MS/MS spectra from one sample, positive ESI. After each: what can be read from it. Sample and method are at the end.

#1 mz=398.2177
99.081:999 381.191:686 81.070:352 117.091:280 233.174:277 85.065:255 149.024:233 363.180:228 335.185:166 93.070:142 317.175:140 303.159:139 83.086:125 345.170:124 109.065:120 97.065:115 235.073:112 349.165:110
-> Ion C20H32NO7+, likely [M+NH4]+ of C20H28O7; structure open. tR 474 s.
Fragment ions: 81.070 = C6H9+; 83.086 = C6H11+; 85.065 = C5H9O+; 93.070 = C7H9+; 97.065 = C6H9O+; 99.081 = C6H11O+; 109.065 = C7H9O+; 117.091 = C6H13O2+; 149.024 = C8H5O3+; 233.174 = C12H25O4+; 303.159 = C18H23O4+ (loss of C2H9NO3); 317.175 = C19H25O4+ (loss of CH7NO3); 335.185 = C19H27O5+ (loss of CH5NO2); 345.170 = C20H25O5+ (loss of 2 H2O + NH3); 349.165 = C19H25O6+ (loss of CH7NO); 363.180 = C20H27O6+ (loss of H2O + NH3); 381.191 = C20H29O7+ (loss of NH3)

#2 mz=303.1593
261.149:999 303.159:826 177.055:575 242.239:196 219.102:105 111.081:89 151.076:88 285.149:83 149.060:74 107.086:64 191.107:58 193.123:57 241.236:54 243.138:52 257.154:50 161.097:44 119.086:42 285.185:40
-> Composition C18H23O4+; not identified further. tR 489 s.
Fragment ions: 107.086 = C8H11+; 111.081 = C7H11O+; 119.086 = C9H11+; 149.060 = C9H9O2+; 151.076 = C9H11O2+; 161.097 = C11H13O+; 177.055 = C10H9O3+; 191.107 = C12H15O2+; 193.123 = C12H17O2+; 219.102 = C13H15O3+ (loss of C5H8O); 243.138 = C16H19O2+ (loss of C2H4O2); 257.154 = C17H21O2+ (loss of CH2O2); 261.149 = C16H21O3+ (loss of C2H2O); 285.149 = C18H21O3+ (loss of H2O); 303.159 = C18H23O4+ (precursor)

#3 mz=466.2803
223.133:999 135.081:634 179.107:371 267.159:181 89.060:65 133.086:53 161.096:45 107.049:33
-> Composition C25H40NO7+; not identified further. Class: Benzene and substituted derivatives. tR 491 s.
Fragment ions: 135.081 = C9H11O+; 161.096 = C11H13O+; 179.107 = C11H15O2+; 223.133 = C13H19O3+; 267.159 = C15H23O4+

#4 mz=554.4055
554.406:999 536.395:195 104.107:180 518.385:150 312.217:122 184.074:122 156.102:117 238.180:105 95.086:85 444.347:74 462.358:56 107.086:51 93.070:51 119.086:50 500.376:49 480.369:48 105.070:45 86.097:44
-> Formula only (level 4): C31H55NO7, [M+H]+. tR 473 s.
Fragment ions: 86.097 = C5H12N+; 93.070 = C7H9+; 95.086 = C7H11+; 104.107 = C5H14NO+; 105.070 = C8H9+; 107.086 = C8H11+; 119.086 = C9H11+; 156.102 = C8H14NO2+; 184.074 = C9H12O4+•; 238.180 = C14H24NO2+; 312.217 = C17H30NO4+; 444.347 = C28H46NO3+; 462.358 = C28H48NO4+ (loss of C3H8O3); 480.369 = C28H50NO5+ (loss of C3H6O2); 518.385 = C31H52NO5+ (loss of 2 H2O); 536.395 = C31H54NO6+ (loss of H2O); 554.406 = C31H56NO7+ (precursor)

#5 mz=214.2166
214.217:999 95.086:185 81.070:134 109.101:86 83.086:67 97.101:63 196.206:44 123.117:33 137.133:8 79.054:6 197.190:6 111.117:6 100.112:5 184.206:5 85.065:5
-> Ion C13H28NO+, likely [M+H]+ of C13H27NO; structure open. tR 493 s.
Ranked candidates for C13H27NO [M+H]+: 2-aminotridec-4-en-1-ol, CCCCCCCCC=CCC(N)CO, p=0.23; 13-aminotridecan-2-one, CC(=O)CCCCCCCCCCCN, p=0.13; 11-(oxiran-2-yl)undecan-1-amine, NCCCCCCCCCCCC1CO1, p=0.08; something else, p=0.56
Fragment ions: 81.070 = C6H9+; 83.086 = C6H11+; 95.086 = C7H11+; 97.101 = C7H13+; 109.101 = C8H13+; 137.133 = C10H17+ (loss of C3H11NO); 196.206 = C13H26N+ (loss of H2O); 214.217 = C13H28NO+ (precursor)

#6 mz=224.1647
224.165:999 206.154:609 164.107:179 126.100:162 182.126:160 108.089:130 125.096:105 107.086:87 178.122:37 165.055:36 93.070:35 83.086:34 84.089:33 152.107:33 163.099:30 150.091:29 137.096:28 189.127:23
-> Ion C13H22NO2+, likely [M+H]+ of C13H21NO2; structure open. tR 473 s.
Ranked candidates for C13H21NO2 [M+H]+: CC(C)C=C1CC(C)(O)C2CCCN2C1=O, p=0.05; CC12CCC(C(=CNCCO)C1=O)C2(C)C (in silico), p=0.05; something else, p=0.90
Fragment ions: 83.086 = C6H11+; 93.070 = C7H9+; 107.086 = C8H11+; 125.096 = C8H13O+ (loss of C5H9NO); 137.096 = C9H13O+ (loss of C4H9NO); 150.091 = C9H12NO+ (loss of C4H10O); 152.107 = C9H14NO+ (loss of C4H8O); 164.107 = C10H14NO+ (loss of C3H8O); 178.122 = C11H16NO+ (loss of C2H6O); 206.154 = C13H20NO+ (loss of H2O); 224.165 = C13H22NO2+ (precursor)

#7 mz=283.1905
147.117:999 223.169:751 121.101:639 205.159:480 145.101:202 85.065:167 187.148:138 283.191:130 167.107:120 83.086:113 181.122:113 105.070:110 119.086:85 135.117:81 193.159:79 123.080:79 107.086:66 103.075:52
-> Composition C16H27O4+; not identified further. tR 493 s.
Fragment ions: 83.086 = C6H11+; 85.065 = C5H9O+; 103.075 = C5H11O2+; 105.070 = C8H9+; 107.086 = C8H11+; 119.086 = C9H11+; 121.101 = C9H13+; 123.080 = C8H11O+; 135.117 = C10H15+; 145.101 = C11H13+; 147.117 = C11H15+; 167.107 = C10H15O2+; 181.122 = C11H17O2+; 187.148 = C14H19+ (loss of C2H8O4); 193.159 = C13H21O+ (loss of C3H6O3); 205.159 = C14H21O+ (loss of C2H6O3); 223.169 = C14H23O2+ (loss of C2H4O2); 283.191 = C16H27O4+ (precursor)

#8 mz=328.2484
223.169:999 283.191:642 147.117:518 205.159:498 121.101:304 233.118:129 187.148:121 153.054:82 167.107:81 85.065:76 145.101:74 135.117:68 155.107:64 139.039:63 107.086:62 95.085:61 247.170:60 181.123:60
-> Ion C18H34NO4+, likely [M+NH4]+ of C18H30O4; structure open. tR 493 s.
Fragment ions: 85.065 = C5H9O+; 95.085 = C7H11+; 107.086 = C8H11+; 121.101 = C9H13+; 135.117 = C10H15+; 139.039 = C7H7O3+; 145.101 = C11H13+; 147.117 = C11H15+; 153.054 = C8H9O3+; 155.107 = C9H15O2+; 167.107 = C10H15O2+; 181.123 = C11H17O2+; 223.169 = C14H23O2+; 247.170 = C16H23O2+ (loss of C2H11NO2); 283.191 = C16H27O4+ (loss of C2H7N)

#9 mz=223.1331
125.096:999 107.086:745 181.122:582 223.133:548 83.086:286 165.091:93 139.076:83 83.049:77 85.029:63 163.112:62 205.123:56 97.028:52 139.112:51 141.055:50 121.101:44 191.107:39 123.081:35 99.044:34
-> Composition C13H19O3+; not identified further. tR 472 s.
Fragment ions: 83.049 = C5H7O+; 83.086 = C6H11+; 85.029 = C4H5O2+; 97.028 = C5H5O2+; 107.086 = C8H11+; 121.101 = C9H13+; 125.096 = C8H13O+ (loss of C5H6O2); 139.076 = C8H11O2+ (loss of C5H8O); 139.112 = C9H15O+ (loss of C4H4O2); 141.055 = C7H9O3+ (loss of C6H10); 163.112 = C11H15O+ (loss of C2H4O2); 165.091 = C10H13O2+ (loss of C3H6O); 181.122 = C11H17O2+ (loss of C2H2O); 205.123 = C13H17O2+ (loss of H2O); 223.133 = C13H19O3+ (precursor)

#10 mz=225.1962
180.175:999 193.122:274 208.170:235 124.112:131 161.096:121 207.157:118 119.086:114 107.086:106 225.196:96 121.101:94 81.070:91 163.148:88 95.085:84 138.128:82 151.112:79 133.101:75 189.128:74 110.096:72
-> Composition C13H25N2O+; not identified further. tR 485 s.
Fragment ions: 81.070 = C6H9+; 95.085 = C7H11+; 107.086 = C8H11+; 110.096 = C7H12N+; 119.086 = C9H11+; 121.101 = C9H13+; 124.112 = C8H14N+; 133.101 = C10H13+ (loss of C3H12N2O); 138.128 = C9H16N+ (loss of C4H9NO); 151.112 = C10H15O+ (loss of C3H10N2); 163.148 = C12H19+ (loss of CH6N2O); 180.175 = C12H22N+ (loss of CH3NO); 208.170 = C13H22NO+ (loss of NH3); 225.196 = C13H25N2O+ (precursor)

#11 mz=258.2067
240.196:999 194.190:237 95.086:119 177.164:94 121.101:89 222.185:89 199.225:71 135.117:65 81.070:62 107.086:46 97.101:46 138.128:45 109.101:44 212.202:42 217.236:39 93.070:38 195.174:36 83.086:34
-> Ion C14H28NO3+, likely [M+H]+ of C14H27NO3; structure open. tR 477 s.
Ranked candidates for C14H27NO3 [M+H]+: 14-amino-14-oxotetradecanoic acid, NC(=O)CCCCCCCCCCCCC(=O)O (in silico), p=0.12; 14-amino-7-oxotetradecanoic acid, NCCCCCCCC(=O)CCCCCC(=O)O, p=0.06; something else, p=0.82
Fragment ions: 81.070 = C6H9+; 95.086 = C7H11+; 97.101 = C7H13+; 107.086 = C8H11+; 109.101 = C8H13+; 121.101 = C9H13+; 135.117 = C10H15+; 138.128 = C9H16N+; 177.164 = C13H21+ (loss of CH7NO3); 194.190 = C13H24N+ (loss of CH2O2 + H2O); 212.202 = C13H26NO+ (loss of CH2O2); 222.185 = C14H24NO+ (loss of 2 H2O); 240.196 = C14H26NO2+ (loss of H2O)

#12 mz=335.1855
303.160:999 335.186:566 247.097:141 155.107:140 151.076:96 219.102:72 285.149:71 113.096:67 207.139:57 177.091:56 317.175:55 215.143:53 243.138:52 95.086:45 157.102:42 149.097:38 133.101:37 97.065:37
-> Composition C19H27O5+; not identified further. tR 492 s.
Fragment ions: 95.086 = C7H11+; 113.096 = C7H13O+; 151.076 = C9H11O2+; 155.107 = C9H15O2+; 157.102 = C12H13+; 177.091 = C11H13O2+; 207.139 = C13H19O2+; 215.143 = C15H19O+; 219.102 = C13H15O3+; 243.138 = C16H19O2+ (loss of C3H8O3); 247.097 = C14H15O4+ (loss of C5H12O); 285.149 = C18H21O3+ (loss of CH6O2); 303.160 = C18H23O4+ (loss of CH4O); 317.175 = C19H25O4+ (loss of H2O); 335.186 = C19H27O5+ (precursor)

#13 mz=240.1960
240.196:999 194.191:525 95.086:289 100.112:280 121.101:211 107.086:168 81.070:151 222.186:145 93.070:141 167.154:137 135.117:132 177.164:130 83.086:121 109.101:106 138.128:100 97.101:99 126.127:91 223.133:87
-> Composition C14H26NO2+; not identified further. tR 477 s.
Fragment ions: 81.070 = C6H9+; 83.086 = C6H11+; 93.070 = C7H9+; 95.086 = C7H11+; 97.101 = C7H13+; 100.112 = C6H14N+; 107.086 = C8H11+; 109.101 = C8H13+; 121.101 = C9H13+; 126.127 = C8H16N+; 135.117 = C10H15+; 138.128 = C9H16N+; 177.164 = C13H21+ (loss of CH5NO2); 194.191 = C13H24N+ (loss of CH2O2); 222.186 = C14H24NO+ (loss of H2O); 240.196 = C14H26NO2+ (precursor)

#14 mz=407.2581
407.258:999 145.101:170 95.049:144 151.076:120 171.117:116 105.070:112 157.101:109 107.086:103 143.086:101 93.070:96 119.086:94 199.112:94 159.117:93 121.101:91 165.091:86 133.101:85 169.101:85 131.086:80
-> Tentative composition C27H35O3+. tR 491 s.
Fragment ions: 93.070 = C7H9+; 95.049 = C6H7O+; 105.070 = C8H9+; 107.086 = C8H11+; 119.086 = C9H11+; 121.101 = C9H13+; 131.086 = C10H11+; 133.101 = C10H13+; 143.086 = C11H11+; 145.101 = C11H13+; 151.076 = C9H11O2+; 157.101 = C12H13+; 159.117 = C12H15+; 165.091 = C10H13O2+; 169.101 = C13H13+; 171.117 = C13H15+; 199.112 = C14H15O+; 407.258 = C27H35O3+ (precursor)

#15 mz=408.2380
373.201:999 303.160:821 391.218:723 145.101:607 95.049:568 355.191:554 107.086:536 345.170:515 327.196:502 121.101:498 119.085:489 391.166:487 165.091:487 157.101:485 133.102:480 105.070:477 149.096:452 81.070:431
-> Ion C22H34NO6+, likely [M+NH4]+ of C22H30O6; structure open. tR 490 s.
Fragment ions: 81.070 = C6H9+; 95.049 = C6H7O+; 105.070 = C8H9+; 107.086 = C8H11+; 119.085 = C9H11+; 121.101 = C9H13+; 133.102 = C10H13+; 145.101 = C11H13+; 149.096 = C10H13O+; 157.101 = C12H13+; 165.091 = C10H13O2+; 303.160 = C18H23O4+; 327.196 = C21H27O3+ (loss of CH7NO3); 345.170 = C20H25O5+ (loss of C2H9NO); 355.191 = C22H27O4+ (loss of 2 H2O + NH3); 373.201 = C22H29O5+ (loss of H2O + NH3)

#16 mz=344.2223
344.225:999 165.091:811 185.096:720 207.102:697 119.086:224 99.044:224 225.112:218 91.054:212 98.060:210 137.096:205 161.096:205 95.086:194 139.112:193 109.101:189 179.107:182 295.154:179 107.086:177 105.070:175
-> No annotation. tR 485 s.

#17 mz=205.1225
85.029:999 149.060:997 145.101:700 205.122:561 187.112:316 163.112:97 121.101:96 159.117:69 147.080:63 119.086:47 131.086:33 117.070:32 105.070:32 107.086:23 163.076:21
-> Composition C13H17O2+; not identified further. tR 472 s.
Fragment ions: 85.029 = C4H5O2+; 119.086 = C9H11+ (loss of C4H6O2); 121.101 = C9H13+ (loss of C4H4O2); 145.101 = C11H13+ (loss of C2H4O2); 147.080 = C10H11O+ (loss of C3H6O); 149.060 = C9H9O2+ (loss of C4H8); 159.117 = C12H15+ (loss of CH2O2); 163.112 = C11H15O+ (loss of C2H2O); 187.112 = C13H15O+ (loss of H2O); 205.122 = C13H17O2+ (precursor)

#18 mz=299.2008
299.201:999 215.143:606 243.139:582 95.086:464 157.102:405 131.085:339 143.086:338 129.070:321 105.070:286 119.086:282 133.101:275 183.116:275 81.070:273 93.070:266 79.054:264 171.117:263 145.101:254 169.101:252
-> Composition C20H27O2+; not identified further. tR 480 s.
Fragment ions: 79.054 = C6H7+; 81.070 = C6H9+; 93.070 = C7H9+; 95.086 = C7H11+; 105.070 = C8H9+; 119.086 = C9H11+; 129.070 = C10H9+; 131.085 = C10H11+; 133.101 = C10H13+; 143.086 = C11H11+; 145.101 = C11H13+; 157.102 = C12H13+; 169.101 = C13H13+; 171.117 = C13H15+; 183.116 = C14H15+; 215.143 = C15H19O+ (loss of C5H8O); 243.139 = C16H19O2+ (loss of C4H8); 299.201 = C20H27O2+ (precursor)

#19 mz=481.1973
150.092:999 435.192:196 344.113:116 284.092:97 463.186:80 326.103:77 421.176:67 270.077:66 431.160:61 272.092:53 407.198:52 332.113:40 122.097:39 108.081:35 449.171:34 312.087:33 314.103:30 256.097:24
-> Ion C26H29N2O7+, likely [M+H]+ of C26H28N2O7; structure open. tR 484 s.
Fragment ions: 150.092 = C9H12NO+; 270.077 = C15H12NO4+; 272.092 = C15H14NO4+; 284.092 = C16H14NO4+; 326.103 = C18H16NO5+; 344.113 = C18H18NO6+; 407.198 = C24H27N2O4+ (loss of C2H2O3); 421.176 = C24H25N2O5+ (loss of C2H4O2); 431.160 = C25H23N2O5+ (loss of CH6O2); 435.192 = C25H27N2O5+ (loss of CH2O2); 463.186 = C26H27N2O6+ (loss of H2O)

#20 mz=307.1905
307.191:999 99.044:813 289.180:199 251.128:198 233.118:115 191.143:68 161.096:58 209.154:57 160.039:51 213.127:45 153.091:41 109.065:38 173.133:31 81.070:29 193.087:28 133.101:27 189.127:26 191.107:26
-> Composition C18H27O4+; not identified further. tR 474 s.
Fragment ions: 99.044 = C5H7O2+; 109.065 = C7H9O+; 153.091 = C9H13O2+; 161.096 = C11H13O+; 191.143 = C13H19O+; 209.154 = C13H21O2+ (loss of C5H6O2); 213.127 = C15H17O+ (loss of C3H10O3); 233.118 = C14H17O3+ (loss of C4H10O); 251.128 = C14H19O4+ (loss of C4H8); 289.180 = C18H25O3+ (loss of H2O); 307.191 = C18H27O4+ (precursor)

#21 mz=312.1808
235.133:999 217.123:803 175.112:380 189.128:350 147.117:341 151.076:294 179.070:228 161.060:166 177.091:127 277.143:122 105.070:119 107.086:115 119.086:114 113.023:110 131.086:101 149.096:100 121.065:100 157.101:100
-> Composition C16H26NO5+; not identified further. tR 482 s.
Fragment ions: 105.070 = C8H9+; 107.086 = C8H11+; 113.023 = C5H5O3+; 119.086 = C9H11+; 121.065 = C8H9O+; 131.086 = C10H11+; 147.117 = C11H15+; 149.096 = C10H13O+; 151.076 = C9H11O2+; 157.101 = C12H13+; 161.060 = C10H9O2+; 175.112 = C12H15O+; 177.091 = C11H13O2+; 179.070 = C10H11O3+; 189.128 = C13H17O+; 217.123 = C14H17O2+ (loss of C2H9NO3); 235.133 = C14H19O3+ (loss of C2H7NO2); 277.143 = C16H21O4+ (loss of H2O + NH3)

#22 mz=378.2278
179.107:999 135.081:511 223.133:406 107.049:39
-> Composition C21H32NO5+; not identified further. tR 482 s.
Fragment ions: 135.081 = C9H11O+; 179.107 = C11H15O2+; 223.133 = C13H19O3+

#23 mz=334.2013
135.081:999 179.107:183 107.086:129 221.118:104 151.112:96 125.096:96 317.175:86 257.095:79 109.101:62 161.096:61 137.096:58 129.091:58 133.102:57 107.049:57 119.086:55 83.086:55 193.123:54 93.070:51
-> Composition C19H28NO4+; not identified further. tR 487 s.
Fragment ions: 83.086 = C6H11+; 93.070 = C7H9+; 107.049 = C7H7O+; 107.086 = C8H11+; 109.101 = C8H13+; 119.086 = C9H11+; 125.096 = C8H13O+; 129.091 = C7H13O2+; 133.102 = C10H13+; 135.081 = C9H11O+; 137.096 = C9H13O+; 151.112 = C10H15O+; 161.096 = C11H13O+; 179.107 = C11H15O2+; 193.123 = C12H17O2+; 221.118 = C13H17O3+; 317.175 = C19H25O4+ (loss of NH3)

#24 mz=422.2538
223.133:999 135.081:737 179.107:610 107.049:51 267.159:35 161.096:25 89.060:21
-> Composition C23H36NO6+; not identified further. Class: Benzene and substituted derivatives. tR 487 s.
Fragment ions: 107.049 = C7H7O+; 135.081 = C9H11O+; 179.107 = C11H15O2+; 223.133 = C13H19O3+

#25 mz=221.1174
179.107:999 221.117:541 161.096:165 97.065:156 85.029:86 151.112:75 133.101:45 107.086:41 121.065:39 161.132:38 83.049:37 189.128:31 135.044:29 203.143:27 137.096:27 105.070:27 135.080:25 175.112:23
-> Composition C13H17O3+; not identified further. tR 484 s.
Fragment ions: 85.029 = C4H5O2+; 97.065 = C6H9O+; 107.086 = C8H11+; 133.101 = C10H13+ (loss of C3H4O3); 151.112 = C10H15O+ (loss of C3H2O2); 161.096 = C11H13O+ (loss of C2H4O2); 179.107 = C11H15O2+ (loss of C2H2O); 221.117 = C13H17O3+ (precursor)

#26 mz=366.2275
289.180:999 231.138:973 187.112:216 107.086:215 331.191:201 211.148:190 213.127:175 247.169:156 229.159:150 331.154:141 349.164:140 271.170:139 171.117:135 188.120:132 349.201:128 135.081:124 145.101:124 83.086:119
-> Ion C20H32NO5+, likely [M+NH4]+ of C20H28O5; structure open. tR 488 s.
Fragment ions: 83.086 = C6H11+; 107.086 = C8H11+; 135.081 = C9H11O+; 145.101 = C11H13+; 171.117 = C13H15+; 187.112 = C13H15O+; 188.120 = C13H16O+•; 229.159 = C16H21O+; 231.138 = C15H19O2+; 247.169 = C16H23O2+; 271.170 = C18H23O2+ (loss of C2H9NO3); 289.180 = C18H25O3+ (loss of C2H7NO2); 331.191 = C20H27O4+ (loss of H2O + NH3); 349.201 = C20H29O5+ (loss of NH3)

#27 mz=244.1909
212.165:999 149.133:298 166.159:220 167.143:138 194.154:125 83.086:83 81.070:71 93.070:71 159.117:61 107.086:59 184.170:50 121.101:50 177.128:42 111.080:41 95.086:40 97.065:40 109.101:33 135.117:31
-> Composition C13H26NO3+; not identified further. Class: Fatty Acyls. tR 488 s.
Fragment ions: 81.070 = C6H9+; 83.086 = C6H11+; 93.070 = C7H9+; 95.086 = C7H11+; 107.086 = C8H11+; 111.080 = C7H11O+; 121.101 = C9H13+; 149.133 = C11H17+ (loss of C2H9NO3); 159.117 = C12H15+ (loss of CH11NO3); 166.159 = C11H20N+ (loss of C2H6O3); 167.143 = C11H19O+ (loss of C2H7NO2); 177.128 = C12H17O+ (loss of CH9NO2); 184.170 = C11H22NO+ (loss of C2H4O2); 194.154 = C12H20NO+ (loss of CH6O2); 212.165 = C12H22NO2+ (loss of CH4O)

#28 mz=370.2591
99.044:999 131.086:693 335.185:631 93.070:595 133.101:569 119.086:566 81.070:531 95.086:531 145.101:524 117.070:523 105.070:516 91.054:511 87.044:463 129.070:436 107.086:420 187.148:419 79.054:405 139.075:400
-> Ion C20H36NO5+, likely [M+NH4]+ of C20H32O5; structure open. tR 482 s.
Fragment ions: 79.054 = C6H7+; 81.070 = C6H9+; 87.044 = C4H7O2+; 91.054 = C7H7+; 93.070 = C7H9+; 95.086 = C7H11+; 99.044 = C5H7O2+; 105.070 = C8H9+; 107.086 = C8H11+; 117.070 = C9H9+; 119.086 = C9H11+; 129.070 = C10H9+; 131.086 = C10H11+; 133.101 = C10H13+; 139.075 = C8H11O2+; 145.101 = C11H13+; 187.148 = C14H19+

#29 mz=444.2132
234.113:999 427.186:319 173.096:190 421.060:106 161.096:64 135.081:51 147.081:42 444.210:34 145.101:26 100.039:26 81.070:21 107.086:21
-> Composition C23H30N3O6+; not identified further. Class: Benzene and substituted derivatives. tR 475 s.
Fragment ions: 135.081 = C9H11O+; 147.081 = C10H11O+; 161.096 = C11H13O+; 173.096 = C12H13O+; 234.113 = C13H16NO3+; 427.186 = C23H27N2O6+ (loss of NH3); 444.210 = C23H30N3O6+ (precursor)

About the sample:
Source given for the study: Ocean Environmental Samples
MS platform: Q Exactive
Study design: Environmental ocean samples collected (EcoHAB, MBARI) were profiled by untargeted LC-MS on a Q Exactive. Domoic acid and related toxin standards, blanks and QC runs were included. No experimental comparison is designed.
Method: Q Exactive
Dataset: 220420 EcoHABMBARI0421 EnvMetabOrbi
